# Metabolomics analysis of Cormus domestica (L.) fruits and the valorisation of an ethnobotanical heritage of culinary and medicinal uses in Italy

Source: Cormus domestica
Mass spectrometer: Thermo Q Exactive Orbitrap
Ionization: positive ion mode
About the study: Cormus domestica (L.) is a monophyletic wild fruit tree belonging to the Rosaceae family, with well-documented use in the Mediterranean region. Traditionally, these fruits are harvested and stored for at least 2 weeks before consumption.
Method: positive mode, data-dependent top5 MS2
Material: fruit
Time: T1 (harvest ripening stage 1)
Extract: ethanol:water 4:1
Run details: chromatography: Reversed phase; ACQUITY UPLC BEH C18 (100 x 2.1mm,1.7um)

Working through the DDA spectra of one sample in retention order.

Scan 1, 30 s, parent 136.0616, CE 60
65.0134 [6]
67.0291 [17] (C3H3N2+ loss of C2H3N3)
82.0401 [6]
92.0244 [42] (C4H2N3+ loss of CH4N2)
94.0400 [49] (C4H4N3+ loss of CH2N2)
109.0509 [13] (C4H5N4+ loss of HCN)
119.0353 [245] (C5H3N4+ loss of NH3)
136.0620 [999] (C5H6N5+ precursor)
-> Ion formula C5H6N5+; adduct and structure open. Estimated probability 1.00.

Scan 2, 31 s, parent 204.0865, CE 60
68.0495 [361] (C4H6N+)
70.0652 [895] (C4H8N+)
84.0445 [289] (C4H6NO+)
85.0285 [290] (C4H5O2+)
96.0444 [267] (C5H6NO+)
103.0390 [525] (C4H7O3+)
114.0551 [790] (C5H8NO2+ loss of C3H6O3)
138.0551 [390] (C7H8NO2+ loss of CH6O3)
158.0813 [842] (C7H12NO3+ loss of CH2O2)
204.0869 [999] (C8H14NO5+ precursor)
-> Ion formula C8H14NO5+; adduct and structure open. Estimated probability 1.00.
Ranked candidates for C8H13NO5 [M+H]+: 1-(3-carboxy-3-hydroxypropyl)azetidine-2-carboxylic acid, O=C(O)C(O)CCN1CCC1C(=O)O 0.36 | something else 0.64

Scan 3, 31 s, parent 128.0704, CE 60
65.0386 [12]
67.0417 [103]
69.0335 [11]
70.0369 [24]
80.0495 [24]
82.0370 [12]
82.0652 [999] (C5H8N+ loss of CH2O2)
128.0707 [59] (C6H10NO2+ precursor)
-> Ion formula C6H10NO2+; adduct and structure open. Estimated probability 1.00.
Ranked candidates: O=C(O)C1=NCCCC1 as [M+H]+ 0.30 | Isoguvacine, O=C(O)C1=CCNCC1 as [M+H]+ 0.07 | O=C(O)C1CCC(O)CN1 as [M+H-H2O]+ 0.04 | 4-Methylene-proline, C=C1CNC(C(=O)O)C1 as [M+H]+ 0.04 | something else 0.55

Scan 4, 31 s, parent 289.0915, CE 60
69.0335 [616] (C4H5O+)
81.0336 [806] (C5H5O+)
85.0285 [310] (C4H5O2+)
95.0492 [263] (C6H7O+)
97.0285 [999] (C5H5O2+)
99.0442 [305] (C5H7O2+)
109.0285 [377] (C6H5O2+)
123.0441 [320] (C7H7O2+)
127.0391 [494] (C6H7O3+)
135.0442 [305] (C8H7O2+)
-> Ion formula C12H17O8+; adduct and structure open. Estimated probability 0.99.

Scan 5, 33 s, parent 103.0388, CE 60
55.0179 [14]
57.0337 [364] (C3H5O+ loss of CH2O2)
60.0206 [13]
61.0285 [297] (C2H5O2+ loss of C2H2O)
71.0128 [254] (C3H3O2+ loss of CH4O)
73.0285 [62] (C3H5O2+ loss of CH2O)
75.0440 [27]
81.0317 [13]
85.0285 [754] (C4H5O2+ loss of H2O)
103.0390 [999] (C4H7O3+ precursor)
-> Ion formula C4H7O3+; adduct and structure open. Estimated probability 1.00.
